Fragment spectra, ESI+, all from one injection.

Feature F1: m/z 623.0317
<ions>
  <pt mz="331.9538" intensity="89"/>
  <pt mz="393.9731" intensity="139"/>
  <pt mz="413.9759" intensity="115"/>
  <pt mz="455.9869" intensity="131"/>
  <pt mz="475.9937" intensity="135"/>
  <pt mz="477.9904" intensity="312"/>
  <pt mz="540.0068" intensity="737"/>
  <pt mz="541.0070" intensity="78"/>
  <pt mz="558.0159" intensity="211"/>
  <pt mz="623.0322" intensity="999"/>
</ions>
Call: No annotation. Retention 4.9 min.

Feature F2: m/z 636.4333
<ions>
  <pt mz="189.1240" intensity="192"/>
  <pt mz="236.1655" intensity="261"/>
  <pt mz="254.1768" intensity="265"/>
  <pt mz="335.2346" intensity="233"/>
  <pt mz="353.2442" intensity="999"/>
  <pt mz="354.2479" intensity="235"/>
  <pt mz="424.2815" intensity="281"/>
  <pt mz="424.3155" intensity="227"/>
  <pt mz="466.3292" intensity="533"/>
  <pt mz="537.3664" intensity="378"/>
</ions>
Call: Likely formula C33H57N5O7 ([M+H]+, ion C33H58N5O7+). Likely class: Peptidomimetics. Confidence 1.00. Retention 5.0 min.
Ranked candidates for C33H57N5O7 [M+H]+: CCCCCCC=CCC1CC(=O)NCC(=O)NC(C(C)C)C(=O)NC(CC(C)C)C(=O)NC(C)C(=O)NC(C(C)C)C(=O)O1 (in silico): 13%; other: 87%
Peak formulas, by exact mass: 189.1240 C8H17N2O3+; 236.1655 C14H22NO2+; 254.1768 C14H24NO3+; 335.2346 C19H31N2O3+; 353.2442 C19H33N2O4+; 424.2815 C22H38N3O5+; 466.3292 C25H44N3O5+; 537.3664 C28H49N4O6+ (C5H9NO lost)

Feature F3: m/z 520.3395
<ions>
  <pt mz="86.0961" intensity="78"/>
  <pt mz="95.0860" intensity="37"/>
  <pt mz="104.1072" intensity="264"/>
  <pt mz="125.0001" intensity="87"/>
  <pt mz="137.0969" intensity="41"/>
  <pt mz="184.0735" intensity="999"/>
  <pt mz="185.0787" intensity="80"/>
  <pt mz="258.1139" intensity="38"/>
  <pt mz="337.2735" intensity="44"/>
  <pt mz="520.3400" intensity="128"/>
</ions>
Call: Level 3: LPC 18:2 | C26H50NO7P | [M+H]+. Double-bond position and branching are not determined. Retention 4.9 min.
Peak formulas, by exact mass: 86.0961 C5H12N+; 104.1072 C5H14NO+; 125.0001 C2H6O4P+; 137.0969 C9H13O+; 184.0735 C5H15NO4P+; 337.2735 C21H37O3+; 520.3400 C26H51NO7P+ precursor

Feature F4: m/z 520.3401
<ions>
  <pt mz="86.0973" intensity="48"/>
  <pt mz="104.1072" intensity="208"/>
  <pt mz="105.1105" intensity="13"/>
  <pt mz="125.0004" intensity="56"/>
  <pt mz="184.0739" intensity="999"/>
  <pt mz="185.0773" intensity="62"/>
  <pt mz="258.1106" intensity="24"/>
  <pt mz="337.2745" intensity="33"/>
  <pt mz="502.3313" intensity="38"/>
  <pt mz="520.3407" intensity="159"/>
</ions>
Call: [M+H]+ of LPC 18:2, C26H50NO7P (rule-based lipid annotation). Retention 4.8 min.
Peak formulas, by exact mass: 86.0973 C5H12N+; 104.1072 C5H14NO+; 125.0004 C2H6O4P+; 184.0739 C5H15NO4P+; 520.3407 C26H51NO7P+ precursor

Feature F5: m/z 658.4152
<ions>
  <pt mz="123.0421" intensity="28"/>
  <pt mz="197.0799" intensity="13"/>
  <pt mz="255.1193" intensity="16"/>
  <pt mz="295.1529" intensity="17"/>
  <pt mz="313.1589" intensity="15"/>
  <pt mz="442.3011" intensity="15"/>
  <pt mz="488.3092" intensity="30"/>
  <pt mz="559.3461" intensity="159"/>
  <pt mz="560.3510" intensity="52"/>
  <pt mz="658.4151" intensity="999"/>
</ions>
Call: Likely formula C33H57N5O7 ([M+Na]+, ion C33H57N5NaO7+). Likely class: Peptidomimetics. Another ion of the same compound would help confirm this. Confidence 0.93. Retention 5.0 min.
Peak formulas, by exact mass: 559.3461 C28H48N4NaO6+ (C5H9NO lost); 658.4151 C33H57N5NaO7+ precursor

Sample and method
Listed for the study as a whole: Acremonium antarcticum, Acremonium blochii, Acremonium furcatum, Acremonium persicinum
Acquired on: impact HD
Preparation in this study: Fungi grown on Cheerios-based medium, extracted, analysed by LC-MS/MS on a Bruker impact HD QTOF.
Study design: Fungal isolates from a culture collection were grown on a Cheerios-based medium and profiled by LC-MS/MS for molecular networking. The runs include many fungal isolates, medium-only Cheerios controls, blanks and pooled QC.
This injection: medium: Cheerios-based medium; method: LC-MS/MS, Bruker impact HD
Title: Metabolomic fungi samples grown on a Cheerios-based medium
Tags: Metabolomic, fungi, Microbes, Cheerios
